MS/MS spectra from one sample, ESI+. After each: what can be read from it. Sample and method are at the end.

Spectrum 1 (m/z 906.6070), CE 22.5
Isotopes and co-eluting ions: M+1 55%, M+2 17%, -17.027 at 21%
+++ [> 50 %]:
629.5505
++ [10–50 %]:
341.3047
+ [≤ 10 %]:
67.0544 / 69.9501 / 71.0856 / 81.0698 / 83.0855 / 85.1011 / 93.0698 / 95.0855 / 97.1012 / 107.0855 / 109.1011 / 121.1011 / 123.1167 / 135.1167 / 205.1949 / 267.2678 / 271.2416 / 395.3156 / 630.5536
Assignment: [M+NH4]+ of PI 38:3, C47H85O13P (rule-based lipid annotation). Observed at 8.5 min.
Peaks: 341.3047 C21H41O3+; 629.5505 C41H73O4+

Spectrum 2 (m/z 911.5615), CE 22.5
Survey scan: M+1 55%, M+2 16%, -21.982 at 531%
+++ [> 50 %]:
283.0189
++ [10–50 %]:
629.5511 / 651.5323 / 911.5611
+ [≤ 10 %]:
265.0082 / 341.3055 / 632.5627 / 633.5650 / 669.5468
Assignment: [M+Na]+ of PI 38:3, C47H85O13P. (p = 0.96). Observed at 8.5 min.
Peaks: 283.0189 C6H13NaO9P+; 341.3055 C21H41O3+; 911.5611 C47H85NaO13P+ precursor

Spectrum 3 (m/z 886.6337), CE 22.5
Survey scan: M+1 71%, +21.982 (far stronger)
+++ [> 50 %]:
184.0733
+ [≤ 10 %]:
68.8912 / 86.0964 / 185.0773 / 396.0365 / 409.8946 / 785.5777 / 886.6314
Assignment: [M+H]+ of PC 44:8, C52H88NO8P (rule-based lipid annotation). Observed at 8.5 min.
Peaks: 184.0733 C5H15NO4P+; 886.6314 C52H89NO8P+ precursor

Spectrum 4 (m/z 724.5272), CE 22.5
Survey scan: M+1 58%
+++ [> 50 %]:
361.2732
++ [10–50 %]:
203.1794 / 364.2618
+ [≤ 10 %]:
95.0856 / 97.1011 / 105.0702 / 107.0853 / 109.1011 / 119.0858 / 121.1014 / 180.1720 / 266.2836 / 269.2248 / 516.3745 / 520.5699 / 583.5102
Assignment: Composition C41H75NO7P+; not identified further. Likely class: Glycerophospholipids. (p = 1.00). Observed at 8.5 min.
Peaks: 97.1011 C7H13+; 119.0858 C9H11+; 121.1014 C9H13+; 203.1794 C15H23+; 269.2248 C20H29+; 361.2732 C23H37O3+; 583.5102 C39H67O3+ (C2H8NO4P lost)

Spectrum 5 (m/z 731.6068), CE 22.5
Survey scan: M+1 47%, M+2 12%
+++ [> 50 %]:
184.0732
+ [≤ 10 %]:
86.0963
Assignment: Composition C41H84N2O6P+; not identified further. (p = 1.00). Observed at 8.6 min.
Peaks: 184.0732 C5H15NO4P+

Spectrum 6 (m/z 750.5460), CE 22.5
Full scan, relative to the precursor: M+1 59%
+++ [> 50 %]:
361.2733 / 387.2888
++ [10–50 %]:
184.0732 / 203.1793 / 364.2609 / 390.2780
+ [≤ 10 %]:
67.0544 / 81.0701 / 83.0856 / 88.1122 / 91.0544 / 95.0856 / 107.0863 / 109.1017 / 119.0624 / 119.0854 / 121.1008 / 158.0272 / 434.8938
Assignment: Composition C43H77NO7P+; not identified further. Likely class: Glycerophospholipids. (p = 0.97). Observed at 8.6 min.
Peaks: 67.0544 C5H7+; 81.0701 C6H9+; 83.0856 C6H11+; 88.1122 C5H14N+; 91.0544 C7H7+; 95.0856 C7H11+; 107.0863 C8H11+; 109.1017 C8H13+; 119.0854 C9H11+; 121.1008 C9H13+; 184.0732 C5H15NO4P+; 203.1793 C15H23+; 361.2733 C23H37O3+; 364.2609 C18H39NO4P+; 387.2888 C25H39O3+

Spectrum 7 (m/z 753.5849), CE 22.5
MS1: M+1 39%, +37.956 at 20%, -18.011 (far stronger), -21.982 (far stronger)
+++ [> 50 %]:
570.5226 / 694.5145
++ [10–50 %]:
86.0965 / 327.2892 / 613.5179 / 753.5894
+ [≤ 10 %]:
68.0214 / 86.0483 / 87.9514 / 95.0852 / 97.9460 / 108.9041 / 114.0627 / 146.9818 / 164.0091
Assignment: [M+Na]+ of SM 36:1;O2, C41H83N2O6P. (p = 0.96). Observed at 8.6 min.
Peaks: 86.0965 C5H12N+; 146.9818 C2H5NaO4P+; 694.5145 C38H74NNaO6P+ (C3H9N lost); 753.5894 C41H83N2NaO6P+ precursor

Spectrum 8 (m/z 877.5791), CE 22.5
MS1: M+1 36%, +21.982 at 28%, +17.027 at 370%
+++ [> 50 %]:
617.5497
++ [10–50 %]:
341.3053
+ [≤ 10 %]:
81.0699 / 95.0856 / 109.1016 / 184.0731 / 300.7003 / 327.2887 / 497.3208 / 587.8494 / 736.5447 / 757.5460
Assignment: Likely formula C46H85O13P ([M+H]+, ion C46H86O13P+). Likely class: Glycerophospholipids. (p = 0.96). Observed at 8.6 min.
Peaks: 95.0856 C7H11+; 341.3053 C21H41O3+; 617.5497 C40H73O4+

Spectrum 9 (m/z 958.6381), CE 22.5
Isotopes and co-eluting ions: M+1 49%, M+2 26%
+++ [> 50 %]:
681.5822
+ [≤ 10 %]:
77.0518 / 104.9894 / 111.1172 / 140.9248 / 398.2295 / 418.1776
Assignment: [M+NH4]+ of PI 42:5, C51H89O13P (rule-based lipid annotation). Only the total of carbons and double bonds is known. Observed at 8.6 min.

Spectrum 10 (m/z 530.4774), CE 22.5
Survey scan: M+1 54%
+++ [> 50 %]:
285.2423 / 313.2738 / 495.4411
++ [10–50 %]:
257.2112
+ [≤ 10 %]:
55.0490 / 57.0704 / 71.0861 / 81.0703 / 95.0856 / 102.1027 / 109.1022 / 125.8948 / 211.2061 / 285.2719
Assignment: [M+NH4]+ of DG 28:0, C31H60O5 (rule-based lipid annotation). Observed at 8.6 min.
Peaks: 211.2061 C14H27O+; 257.2112 C15H29O3+; 285.2423 C17H33O3+; 313.2738 C19H37O3+; 495.4411 C31H59O4+ (H2O + NH3 lost)

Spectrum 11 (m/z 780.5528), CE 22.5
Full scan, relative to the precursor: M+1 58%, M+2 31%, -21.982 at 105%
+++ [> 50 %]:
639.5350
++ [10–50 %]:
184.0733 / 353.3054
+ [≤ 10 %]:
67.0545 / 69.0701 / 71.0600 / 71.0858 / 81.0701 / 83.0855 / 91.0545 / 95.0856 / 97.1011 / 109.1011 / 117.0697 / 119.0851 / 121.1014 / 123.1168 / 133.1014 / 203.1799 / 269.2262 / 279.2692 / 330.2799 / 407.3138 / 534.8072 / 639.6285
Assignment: Composition C44H79NO8P+; not identified further. Likely class: Glycerophospholipids. (p = 1.00). Observed at 8.6 min.
Peaks: 95.0856 C7H11+; 184.0733 C5H15NO4P+; 203.1799 C15H23+; 353.3054 C22H41O3+; 639.5350 C42H71O4+ (C2H8NO4P lost)

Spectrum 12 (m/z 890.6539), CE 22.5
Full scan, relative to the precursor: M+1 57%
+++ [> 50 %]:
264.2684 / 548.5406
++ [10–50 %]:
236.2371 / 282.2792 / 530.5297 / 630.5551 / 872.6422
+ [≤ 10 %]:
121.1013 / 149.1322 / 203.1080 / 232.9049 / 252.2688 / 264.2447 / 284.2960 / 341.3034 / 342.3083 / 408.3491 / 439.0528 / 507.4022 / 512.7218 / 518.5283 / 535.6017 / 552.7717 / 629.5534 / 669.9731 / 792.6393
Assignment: Likely formula C48H91NO13 ([M+H]+, ion C48H92NO13+). (p = 0.95). Observed at 8.6 min.
Peaks: 236.2371 C16H30N+; 252.2688 C17H34N+; 264.2684 C18H34N+; 282.2792 C18H36NO+; 341.3034 C21H41O3+; 518.5283 C35H68NO+; 530.5297 C36H68NO+; 548.5406 C36H70NO2+; 630.5551 C41H74O4+•; 872.6422 C48H90NO12+ (H2O lost)

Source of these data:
Species: Homo sapiens
Mass spectrometer: Thermo Q Exactive Orbitrap
Strain: HepG2
Material: HepG2 cells
Time: 24 h
Treatment: desaturase inhibitor
Method: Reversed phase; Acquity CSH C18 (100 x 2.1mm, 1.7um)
Data set: Monophasic lipidomics extraction in cancer cell line
